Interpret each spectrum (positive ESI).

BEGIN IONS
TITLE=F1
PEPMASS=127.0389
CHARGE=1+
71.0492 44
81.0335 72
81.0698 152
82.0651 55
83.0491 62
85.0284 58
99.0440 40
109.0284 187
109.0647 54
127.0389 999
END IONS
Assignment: Composition C6H7O3+; not identified further. Estimated probability 1.00. Retention time: 118 s.

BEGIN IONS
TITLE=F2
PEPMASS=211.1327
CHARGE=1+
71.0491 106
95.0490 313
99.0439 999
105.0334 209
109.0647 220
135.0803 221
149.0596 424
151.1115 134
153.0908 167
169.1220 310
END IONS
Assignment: Composition C12H19O3+; not identified further. Estimated probability 1.00. Retention time: 120 s.

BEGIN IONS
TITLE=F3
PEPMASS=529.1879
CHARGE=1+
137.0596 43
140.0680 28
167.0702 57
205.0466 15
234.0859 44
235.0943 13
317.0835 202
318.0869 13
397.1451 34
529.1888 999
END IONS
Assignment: Ion C22H34NaO13+, likely [M+Na]+ of C22H34O13; structure open. Estimated probability 0.92. Retention time: 120 s.

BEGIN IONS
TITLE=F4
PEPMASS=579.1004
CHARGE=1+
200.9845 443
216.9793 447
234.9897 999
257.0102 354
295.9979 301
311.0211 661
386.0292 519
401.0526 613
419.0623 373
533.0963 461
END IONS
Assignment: Formula only (level 4): ion C22H27O16S+; adduct uncertain. Retention time: 121 s.

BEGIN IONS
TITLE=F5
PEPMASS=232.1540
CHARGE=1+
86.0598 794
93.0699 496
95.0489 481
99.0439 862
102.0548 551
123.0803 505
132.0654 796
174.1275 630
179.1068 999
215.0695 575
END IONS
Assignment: Composition C11H22NO4+; not identified further. Estimated probability 1.00. Retention time: 126 s.

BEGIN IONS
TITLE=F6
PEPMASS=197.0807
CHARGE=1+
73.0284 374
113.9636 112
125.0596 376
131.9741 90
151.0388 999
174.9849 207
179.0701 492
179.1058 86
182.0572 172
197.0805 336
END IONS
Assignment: Composition C10H13O4+; not identified further. Likely class: Organooxygen compounds. Estimated probability 1.00. Retention time: 127 s.

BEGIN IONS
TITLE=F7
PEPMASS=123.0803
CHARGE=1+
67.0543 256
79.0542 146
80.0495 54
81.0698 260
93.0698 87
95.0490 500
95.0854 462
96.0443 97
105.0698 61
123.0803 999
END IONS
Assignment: Composition C8H11O+; not identified further. Estimated probability 1.00. Retention time: 128 s.

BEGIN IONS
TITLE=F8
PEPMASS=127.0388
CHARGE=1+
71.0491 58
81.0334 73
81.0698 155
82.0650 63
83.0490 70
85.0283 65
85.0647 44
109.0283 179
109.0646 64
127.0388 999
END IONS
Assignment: Composition C6H7O3+; not identified further. Estimated probability 1.00. Retention time: 129 s.

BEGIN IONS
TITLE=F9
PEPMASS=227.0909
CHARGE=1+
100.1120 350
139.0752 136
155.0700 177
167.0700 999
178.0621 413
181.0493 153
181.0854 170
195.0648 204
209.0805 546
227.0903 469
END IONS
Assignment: Composition C11H15O5+; not identified further. Possibly formed in the source. Estimated probability 1.00. Retention time: 131 s.

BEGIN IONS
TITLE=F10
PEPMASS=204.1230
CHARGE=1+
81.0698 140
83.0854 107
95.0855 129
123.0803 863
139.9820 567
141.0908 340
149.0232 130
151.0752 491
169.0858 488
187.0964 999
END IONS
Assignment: Ion C9H18NO4+, likely [M+NH4]+ of C9H14O4; structure open. Estimated probability 0.97. Retention time: 132 s.

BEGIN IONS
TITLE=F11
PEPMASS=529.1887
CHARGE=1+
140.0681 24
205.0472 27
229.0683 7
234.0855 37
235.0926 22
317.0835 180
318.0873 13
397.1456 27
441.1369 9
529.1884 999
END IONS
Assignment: Ion C22H34NaO13+, likely [M+Na]+ of C22H34O13; structure open. Estimated probability 0.95. Retention time: 133 s.

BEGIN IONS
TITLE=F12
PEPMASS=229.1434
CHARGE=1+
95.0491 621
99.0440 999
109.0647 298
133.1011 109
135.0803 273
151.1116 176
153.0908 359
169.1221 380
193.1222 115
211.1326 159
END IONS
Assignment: Ion C12H21O4+, likely [M+H]+ of C12H20O4; structure open. Estimated probability 0.97. Retention time: 134 s.

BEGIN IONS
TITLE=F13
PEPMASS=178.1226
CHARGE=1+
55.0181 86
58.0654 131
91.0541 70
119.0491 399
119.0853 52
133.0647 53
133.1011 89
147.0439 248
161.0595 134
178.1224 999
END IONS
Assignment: Composition C11H16NO+; not identified further. Estimated probability 0.94. Retention time: 135 s.
Structure candidates for C11H16NO [M]+, most likely first: trimethyl(phenacyl)azanium, C[N+](C)(C)CC(=O)c1ccccc1, p=0.33; other, p=0.67

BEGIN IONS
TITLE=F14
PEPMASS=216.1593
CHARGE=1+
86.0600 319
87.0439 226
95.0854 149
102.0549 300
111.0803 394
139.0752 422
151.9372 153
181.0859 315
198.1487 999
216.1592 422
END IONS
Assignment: Composition C11H22NO3+; not identified further. Estimated probability 1.00. Retention time: 138 s.

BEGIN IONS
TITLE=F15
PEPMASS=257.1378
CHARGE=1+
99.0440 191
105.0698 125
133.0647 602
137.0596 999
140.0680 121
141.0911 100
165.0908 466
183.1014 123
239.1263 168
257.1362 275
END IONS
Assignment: Composition C13H21O5+; not identified further. Estimated probability 0.99. Retention time: 140 s.

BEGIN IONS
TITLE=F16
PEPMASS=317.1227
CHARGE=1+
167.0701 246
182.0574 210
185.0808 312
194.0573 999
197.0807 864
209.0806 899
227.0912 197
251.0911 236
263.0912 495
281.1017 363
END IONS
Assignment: Ion C14H21O8+, likely [M+H]+ of C14H20O8; structure open. Estimated probability 0.96. Retention time: 140 s.

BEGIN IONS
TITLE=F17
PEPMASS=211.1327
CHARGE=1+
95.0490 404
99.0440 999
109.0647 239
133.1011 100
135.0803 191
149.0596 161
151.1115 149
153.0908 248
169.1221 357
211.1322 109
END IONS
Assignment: Composition C12H19O3+; not identified further. Estimated probability 1.00. Retention time: 141 s.

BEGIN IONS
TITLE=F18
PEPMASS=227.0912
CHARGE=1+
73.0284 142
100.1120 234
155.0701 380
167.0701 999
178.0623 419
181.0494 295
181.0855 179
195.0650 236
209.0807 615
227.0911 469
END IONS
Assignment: Composition C11H15O5+; not identified further. Estimated probability 1.00. Retention time: 141 s.

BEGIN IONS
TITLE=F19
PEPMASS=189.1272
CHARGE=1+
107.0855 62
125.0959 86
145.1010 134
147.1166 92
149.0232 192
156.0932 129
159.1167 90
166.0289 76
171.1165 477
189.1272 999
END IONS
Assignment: Composition C13H17O+; not identified further. Estimated probability 0.99. Retention time: 142 s.

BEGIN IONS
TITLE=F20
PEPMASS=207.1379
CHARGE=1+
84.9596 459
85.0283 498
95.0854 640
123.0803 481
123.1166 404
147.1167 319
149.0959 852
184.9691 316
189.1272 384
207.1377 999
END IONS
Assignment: Composition C13H19O2+; not identified further. Estimated probability 1.00. Retention time: 145 s.

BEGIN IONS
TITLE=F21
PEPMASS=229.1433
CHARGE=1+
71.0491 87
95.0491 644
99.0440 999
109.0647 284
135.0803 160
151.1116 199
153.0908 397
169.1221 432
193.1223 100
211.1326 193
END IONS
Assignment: Composition C12H21O4+; not identified further. Estimated probability 1.00. Retention time: 145 s.

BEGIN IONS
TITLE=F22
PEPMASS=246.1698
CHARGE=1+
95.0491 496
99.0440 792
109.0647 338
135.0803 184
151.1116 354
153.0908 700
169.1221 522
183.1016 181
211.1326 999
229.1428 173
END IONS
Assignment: Composition C12H24NO4+; not identified further. Estimated probability 1.00. Retention time: 146 s.

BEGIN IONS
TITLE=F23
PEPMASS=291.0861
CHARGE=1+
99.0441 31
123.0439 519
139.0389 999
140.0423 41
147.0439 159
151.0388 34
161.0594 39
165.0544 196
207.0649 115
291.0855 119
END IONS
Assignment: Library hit: epicatechin; C15H14O6; [M+H]+; O1c2cc(O)cc(O)c2CC(O)C1c1ccc(O)c(O)c1. Ambiguous: 3`,4,4`,5,7-Pentahydroxyflavan (Oc1cc(O)c2c(c1)OC(c1ccc(O)c(O)c1)CC2O) fits too. Compound class: Flavonoids. Retention time: 147 s.

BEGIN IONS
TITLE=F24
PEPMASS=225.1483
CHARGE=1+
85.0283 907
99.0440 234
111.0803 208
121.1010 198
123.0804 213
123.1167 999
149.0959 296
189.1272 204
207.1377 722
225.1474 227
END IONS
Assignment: Composition C13H21O3+; not identified further. Estimated probability 1.00. Retention time: 148 s.

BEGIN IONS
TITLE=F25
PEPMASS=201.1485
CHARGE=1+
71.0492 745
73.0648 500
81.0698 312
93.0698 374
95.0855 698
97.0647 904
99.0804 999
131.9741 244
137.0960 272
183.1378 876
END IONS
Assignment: Composition C11H21O3+; not identified further. Estimated probability 1.00. Retention time: 148 s.

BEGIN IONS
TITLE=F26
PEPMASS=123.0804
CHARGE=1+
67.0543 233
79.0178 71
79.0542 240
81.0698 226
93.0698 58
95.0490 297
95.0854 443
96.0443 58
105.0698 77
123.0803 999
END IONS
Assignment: Composition C8H11O+; not identified further. Estimated probability 1.00. Retention time: 150 s.

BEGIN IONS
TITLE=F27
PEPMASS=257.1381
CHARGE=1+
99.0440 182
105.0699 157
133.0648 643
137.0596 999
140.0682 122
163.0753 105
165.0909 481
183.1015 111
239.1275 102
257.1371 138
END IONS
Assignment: Composition C13H21O5+; not identified further. Estimated probability 0.99. Retention time: 150 s.

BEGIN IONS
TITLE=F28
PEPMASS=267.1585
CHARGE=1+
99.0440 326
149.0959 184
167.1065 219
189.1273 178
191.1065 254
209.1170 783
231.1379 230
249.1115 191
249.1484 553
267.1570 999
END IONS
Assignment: Composition C15H23O4+; not identified further. Estimated probability 1.00. Retention time: 151 s.

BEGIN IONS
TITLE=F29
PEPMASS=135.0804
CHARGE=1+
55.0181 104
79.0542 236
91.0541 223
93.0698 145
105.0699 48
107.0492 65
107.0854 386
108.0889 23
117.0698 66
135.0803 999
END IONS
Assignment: Composition C9H11O+; not identified further. Estimated probability 1.00. Retention time: 152 s.

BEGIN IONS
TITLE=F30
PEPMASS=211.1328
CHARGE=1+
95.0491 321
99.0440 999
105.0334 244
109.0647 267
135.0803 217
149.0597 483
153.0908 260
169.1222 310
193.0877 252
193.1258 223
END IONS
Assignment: Composition C12H19O3+; not identified further. Estimated probability 1.00. Retention time: 152 s.

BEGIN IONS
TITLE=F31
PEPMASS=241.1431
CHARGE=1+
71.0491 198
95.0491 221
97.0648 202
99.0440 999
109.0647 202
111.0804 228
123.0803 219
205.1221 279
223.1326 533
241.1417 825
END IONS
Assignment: Composition C13H21O4+; not identified further. Estimated probability 0.99. Retention time: 155 s.
Structure candidates for C13H20O4 [M+H]+, most likely first: tridecane-2,5,8,11-tetrone, CCC(=O)CCC(=O)CCC(=O)CCC(C)=O, p=0.10; tridecane-2,5,8,12-tetrone, CC(=O)CCCC(=O)CCC(=O)CCC(C)=O, p=0.06; tridecane-2,5,9,12-tetrone, CC(=O)CCC(=O)CCCC(=O)CCC(C)=O, p=0.06; other, p=0.78

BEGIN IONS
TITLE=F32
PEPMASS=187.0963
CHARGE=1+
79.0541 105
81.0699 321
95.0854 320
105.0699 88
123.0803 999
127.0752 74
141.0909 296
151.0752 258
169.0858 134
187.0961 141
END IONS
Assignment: Composition C9H15O4+; not identified further. Estimated probability 1.00. Retention time: 156 s.

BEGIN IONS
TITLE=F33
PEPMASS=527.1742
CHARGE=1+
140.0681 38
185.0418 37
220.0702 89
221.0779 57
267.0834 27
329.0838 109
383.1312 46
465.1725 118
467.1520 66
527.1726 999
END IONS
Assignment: Composition C22H32NaO13+; not identified further. Likely class: Saccharolipids. Estimated probability 0.99. Retention time: 159 s.

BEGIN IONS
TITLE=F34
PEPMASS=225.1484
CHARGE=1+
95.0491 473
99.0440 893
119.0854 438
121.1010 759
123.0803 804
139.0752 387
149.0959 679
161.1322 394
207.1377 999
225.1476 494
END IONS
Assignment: Composition C13H21O3+; not identified further. Estimated probability 1.00. Retention time: 159 s.

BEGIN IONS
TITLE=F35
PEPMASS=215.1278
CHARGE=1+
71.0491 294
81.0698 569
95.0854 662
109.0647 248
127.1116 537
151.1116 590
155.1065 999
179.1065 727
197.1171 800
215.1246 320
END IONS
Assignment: Composition C11H19O4+; not identified further. Estimated probability 1.00. Retention time: 159 s.

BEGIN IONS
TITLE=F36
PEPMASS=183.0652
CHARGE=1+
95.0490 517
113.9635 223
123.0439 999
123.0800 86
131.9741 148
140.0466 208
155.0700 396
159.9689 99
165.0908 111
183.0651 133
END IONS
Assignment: Ion C9H11O4+, likely [M+H]+ of C9H10O4; structure open. Estimated probability 0.95. Retention time: 159 s.
Structure candidates for C9H10O4 [M+H]+, most likely first: Syringaldehyde, COc1cc(C=O)cc(OC)c1O, p=0.28; 5-hydroxy-2,4-dimethoxybenzaldehyde, COc1cc(OC)c(C=O)cc1O, p=0.03; 4-hydroxy-2,5-dimethoxybenzaldehyde, COc1cc(C=O)c(OC)cc1O, p=0.03; other, p=0.66

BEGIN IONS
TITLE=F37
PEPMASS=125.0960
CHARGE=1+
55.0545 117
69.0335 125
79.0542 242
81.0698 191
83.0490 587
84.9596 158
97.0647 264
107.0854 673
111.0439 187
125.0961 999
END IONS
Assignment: Composition C8H13O+; not identified further. Estimated probability 1.00. Retention time: 161 s.

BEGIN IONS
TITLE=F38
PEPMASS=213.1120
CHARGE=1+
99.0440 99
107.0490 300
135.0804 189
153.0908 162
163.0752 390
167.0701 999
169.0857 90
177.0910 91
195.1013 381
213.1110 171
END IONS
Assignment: Composition C11H17O4+; not identified further. Likely class: Phenols. Estimated probability 1.00. Retention time: 164 s.

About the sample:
MS platform: Q Exactive
Study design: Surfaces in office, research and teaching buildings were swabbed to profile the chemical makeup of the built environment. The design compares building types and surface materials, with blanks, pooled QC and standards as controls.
Run type: blank
Method: C18 positive ESI Q Exactive Plus
Title: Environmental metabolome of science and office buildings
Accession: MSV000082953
